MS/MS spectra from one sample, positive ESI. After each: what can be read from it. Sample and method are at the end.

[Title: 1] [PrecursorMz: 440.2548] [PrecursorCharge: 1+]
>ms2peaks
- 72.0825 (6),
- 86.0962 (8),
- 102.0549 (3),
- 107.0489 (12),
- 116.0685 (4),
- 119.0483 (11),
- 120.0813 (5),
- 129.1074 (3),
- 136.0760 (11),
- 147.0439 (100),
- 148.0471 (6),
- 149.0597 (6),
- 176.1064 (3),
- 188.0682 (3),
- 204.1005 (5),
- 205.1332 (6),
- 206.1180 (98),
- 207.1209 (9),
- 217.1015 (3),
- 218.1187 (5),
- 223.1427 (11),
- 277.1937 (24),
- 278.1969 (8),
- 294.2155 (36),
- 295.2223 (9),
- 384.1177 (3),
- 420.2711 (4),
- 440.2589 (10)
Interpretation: Peaks explained: 206.1180 C12H16NO2+, 147.0439 C9H7O2+. Likely formula C25H33N3O4 ([M+H]+, ion C25H34N3O4+). Class: Cinnamic acids and derivatives. Elutes at 3.4 min.
Ranked candidates for C25H33N3O4 [M+H]+: NCCCCN(CCCNC(=O)CCc1ccc(O)cc1)C(=O)C=Cc1ccc(O)cc1 (in silico) (13%); O=C(C=Cc1ccc(O)cc1)NCCCCNCCCNC(=O)CCc1ccc(O)cc1 (in silico) (9%); other (78%)

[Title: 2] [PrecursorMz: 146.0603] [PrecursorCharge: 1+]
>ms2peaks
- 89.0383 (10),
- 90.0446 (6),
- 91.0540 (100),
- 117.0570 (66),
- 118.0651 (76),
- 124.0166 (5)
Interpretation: Assigned ions: 118.0651 C8H8N+, 91.0540 C7H7+, 89.0383 C7H5+. Ion formula C9H8NO+; adduct and structure open. Elutes at 3.5 min.

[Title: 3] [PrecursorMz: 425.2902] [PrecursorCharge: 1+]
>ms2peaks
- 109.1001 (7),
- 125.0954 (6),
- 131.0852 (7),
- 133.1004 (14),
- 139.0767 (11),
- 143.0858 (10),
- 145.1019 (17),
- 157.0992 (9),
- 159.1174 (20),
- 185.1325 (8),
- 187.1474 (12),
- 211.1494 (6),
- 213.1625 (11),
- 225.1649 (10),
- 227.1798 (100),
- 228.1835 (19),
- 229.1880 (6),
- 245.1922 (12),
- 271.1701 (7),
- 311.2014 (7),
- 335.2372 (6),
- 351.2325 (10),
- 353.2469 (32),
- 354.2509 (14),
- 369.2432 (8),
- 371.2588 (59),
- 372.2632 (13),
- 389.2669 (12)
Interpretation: Fragments: 371.2588 C24H35O3+, 353.2469 C24H33O2+, 227.1798 C17H23+, 159.1174 C12H15+. Likely formula C24H40O6 ([M+H]+, ion C24H41O6+). Class: Steroids and steroid derivatives. Elutes at 4.6 min.
Ranked candidates for C24H40O6 [M+H]+: CC(CCC(=O)O)C1CCC2C3C(O)C(O)C4CC(O)CCC4(C)C3CC(O)C12C (17%); CC(CCC(=O)O)C1(O)CCC2C3C(O)CC4CC(O)CCC4(C)C3CC(O)C21C (12%); CC(CCC(=O)O)C1C(O)CC2C3C(O)CC4CC(O)CCC4(C)C3CC(O)C21C (8%); 1beta-Hydroxycholic acid, CC(CCC(=O)O)C1CCC2C3C(O)CC4CC(O)CC(O)C4(C)C3CC(O)C12C (8%); other (55%)

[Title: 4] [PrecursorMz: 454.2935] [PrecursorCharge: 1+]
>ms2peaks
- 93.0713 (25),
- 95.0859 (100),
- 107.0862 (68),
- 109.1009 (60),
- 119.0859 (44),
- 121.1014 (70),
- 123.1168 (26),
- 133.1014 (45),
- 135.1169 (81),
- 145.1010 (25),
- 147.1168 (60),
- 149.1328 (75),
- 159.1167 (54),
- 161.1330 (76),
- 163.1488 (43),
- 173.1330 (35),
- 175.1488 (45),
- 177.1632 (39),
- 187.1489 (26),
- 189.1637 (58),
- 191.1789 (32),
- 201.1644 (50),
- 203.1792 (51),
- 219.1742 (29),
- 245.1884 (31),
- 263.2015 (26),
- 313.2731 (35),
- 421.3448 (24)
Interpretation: Assigned ions: 161.1330 C12H17+, 149.1328 C11H17+, 135.1169 C10H15+, 95.0859 C7H11+. Level 3: LPE 16:0 | C21H44NO7P | [M+H]+. Elutes at 6.6 min.

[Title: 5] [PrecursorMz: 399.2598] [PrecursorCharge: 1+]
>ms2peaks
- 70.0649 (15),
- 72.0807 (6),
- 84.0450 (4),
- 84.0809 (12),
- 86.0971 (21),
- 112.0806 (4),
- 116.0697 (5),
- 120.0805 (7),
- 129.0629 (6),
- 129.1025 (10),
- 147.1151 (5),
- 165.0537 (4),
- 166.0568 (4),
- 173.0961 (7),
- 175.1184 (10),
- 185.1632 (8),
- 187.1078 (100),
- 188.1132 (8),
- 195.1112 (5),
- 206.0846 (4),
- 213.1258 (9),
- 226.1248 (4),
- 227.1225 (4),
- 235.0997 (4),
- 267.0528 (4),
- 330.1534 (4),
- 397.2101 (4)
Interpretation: Fragment formulas: 187.1078 C8H15N2O3+, 86.0971 C5H12N+, 84.0809 C5H10N+, 70.0649 C4H8N+. Likely formula C19H34N4O5 ([M+H]+, ion C19H35N4O5+). Elutes at 2.7 min.
Ranked candidates for C19H34N4O5 [M+H]+: CC(C)CC(N)C(=O)NC(C(=O)N1CCCC1C(=O)NC(C)C(=O)O)C(C)C (in silico) (6%); CCC(C)C(N)C(=O)NC(C(=O)N1CCCC1C(=O)NC(C)C(=O)O)C(C)C (in silico) (4%); CCC(C)C(NC(=O)C(N)C(C)C)C(=O)N1CCCC1C(=O)NC(C)C(=O)O (in silico) (4%); other (86%)

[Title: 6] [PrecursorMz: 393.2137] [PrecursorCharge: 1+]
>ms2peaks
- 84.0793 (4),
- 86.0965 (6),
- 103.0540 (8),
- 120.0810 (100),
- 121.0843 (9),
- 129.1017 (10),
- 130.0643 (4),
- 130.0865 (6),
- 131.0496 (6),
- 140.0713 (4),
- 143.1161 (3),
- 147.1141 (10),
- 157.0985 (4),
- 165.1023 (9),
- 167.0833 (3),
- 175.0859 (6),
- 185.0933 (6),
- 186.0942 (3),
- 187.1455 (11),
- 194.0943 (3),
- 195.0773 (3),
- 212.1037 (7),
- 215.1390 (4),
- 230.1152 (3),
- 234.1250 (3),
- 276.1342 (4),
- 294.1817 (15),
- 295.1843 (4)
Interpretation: Fragment formulas: 294.1817 C15H24N3O3+, 165.1023 C9H13N2O+, 129.1017 C6H13N2O+, 120.0810 C8H10N+. Likely formula C19H28N4O5 ([M+H]+, ion C19H29N4O5+). Elutes at 3.5 min.

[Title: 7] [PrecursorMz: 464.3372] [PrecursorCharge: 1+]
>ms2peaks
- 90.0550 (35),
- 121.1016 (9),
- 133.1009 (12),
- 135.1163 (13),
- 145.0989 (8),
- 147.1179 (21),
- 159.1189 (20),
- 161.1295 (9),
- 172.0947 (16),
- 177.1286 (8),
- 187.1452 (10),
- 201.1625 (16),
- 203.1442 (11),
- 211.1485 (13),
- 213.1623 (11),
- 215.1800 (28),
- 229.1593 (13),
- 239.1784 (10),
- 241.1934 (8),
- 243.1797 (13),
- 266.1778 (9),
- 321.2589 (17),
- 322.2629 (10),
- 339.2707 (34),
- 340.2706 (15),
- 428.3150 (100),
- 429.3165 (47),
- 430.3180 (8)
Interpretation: Main product ions: 428.3150 C27H42NO3+, 321.2589 C24H33+, 229.1593 C16H21O+, 215.1800 C16H23+, 135.1163 C10H15+, 90.0550 C3H8NO2+. Ala-DCA, CC(NC(=O)CCC(C)C1CCC2C3CCC4CC(O)CCC4(C)C3CC(O)C12C)C(=O)O or a close isomer (C27H45NO5, [M+H]+). Class: Steroids and steroid derivatives. Elutes at 5.6 min.
Ranked candidates for C27H45NO5 [M+H]+: Sarcoursodeoxycholic acid, CC(CCC(=O)N(C)CC(=O)O)C1CCC2C3C(O)CC4CC(O)CCC4(C)C3CCC12C (9%); CC(CCC(=O)NC(C=O)CO)C1CCC2C3CCC4CC(O)CCC4(C)C3CC(O)C12C (8%); Ala-DCA, CC(NC(=O)CCC(C)C1CCC2C3CCC4CC(O)CCC4(C)C3CC(O)C12C)C(=O)O (6%); other (77%)

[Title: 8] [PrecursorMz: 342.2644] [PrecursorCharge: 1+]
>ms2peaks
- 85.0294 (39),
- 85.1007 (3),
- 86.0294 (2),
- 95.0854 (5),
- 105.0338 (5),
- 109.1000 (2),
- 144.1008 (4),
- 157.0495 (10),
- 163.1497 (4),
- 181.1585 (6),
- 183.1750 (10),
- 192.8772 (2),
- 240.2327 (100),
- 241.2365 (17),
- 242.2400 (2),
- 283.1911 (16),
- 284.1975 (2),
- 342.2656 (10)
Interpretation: Peaks explained: 283.1911 C16H27O4+, 240.2327 C15H30NO+, 85.0294 C4H5O2+. Ion formula C19H36NO4+; adduct and structure open. Class: Fatty Acyls. Elutes at 5.3 min.

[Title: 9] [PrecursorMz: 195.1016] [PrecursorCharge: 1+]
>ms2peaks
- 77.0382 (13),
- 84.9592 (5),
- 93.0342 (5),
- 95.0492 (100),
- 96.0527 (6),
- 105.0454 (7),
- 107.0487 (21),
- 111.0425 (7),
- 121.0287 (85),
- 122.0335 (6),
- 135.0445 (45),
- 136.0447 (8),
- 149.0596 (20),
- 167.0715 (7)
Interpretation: Fragment formulas: 149.0596 C9H9O2+, 135.0445 C8H7O2+, 121.0287 C7H5O2+, 107.0487 C7H7O+, 95.0492 C6H7O+, 77.0382 C6H5+. Likely formula C11H14O3 ([M+H]+, ion C11H15O3+). Elutes at 5.9 min.
Ranked candidates for C11H14O3 [M+H]+: Ethyl 4-ethoxybenzoate, CCOC(=O)c1ccc(OCC)cc1 (17%); 1-(4-ethoxyphenyl)-2-methoxyethanone, CCOc1ccc(C(=O)COC)cc1 (3%); other (80%)

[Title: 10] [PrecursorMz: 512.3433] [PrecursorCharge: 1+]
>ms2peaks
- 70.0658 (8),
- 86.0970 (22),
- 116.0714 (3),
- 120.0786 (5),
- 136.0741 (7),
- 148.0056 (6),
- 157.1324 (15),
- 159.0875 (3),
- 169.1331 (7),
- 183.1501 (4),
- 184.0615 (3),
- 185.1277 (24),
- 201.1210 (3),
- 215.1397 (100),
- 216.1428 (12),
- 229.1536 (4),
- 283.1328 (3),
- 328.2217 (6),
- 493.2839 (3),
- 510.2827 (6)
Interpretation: Peaks explained: 215.1397 C10H19N2O3+, 185.1277 C9H17N2O2+, 169.1331 C9H17N2O+, 86.0970 C5H12N+, 70.0658 C4H8N+. Likely formula C25H45N5O6 ([M+H]+, ion C25H46N5O6+). Class: Polypeptides. Elutes at 3.8 min.

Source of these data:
Organism: Acinonyx jubatus
Instrument: maXis
Extract: 50% methanol
Method: C18 UHPLC, maXis Q-TOF, positive mode
Treatment: beef-only diet
Material: feces
Title: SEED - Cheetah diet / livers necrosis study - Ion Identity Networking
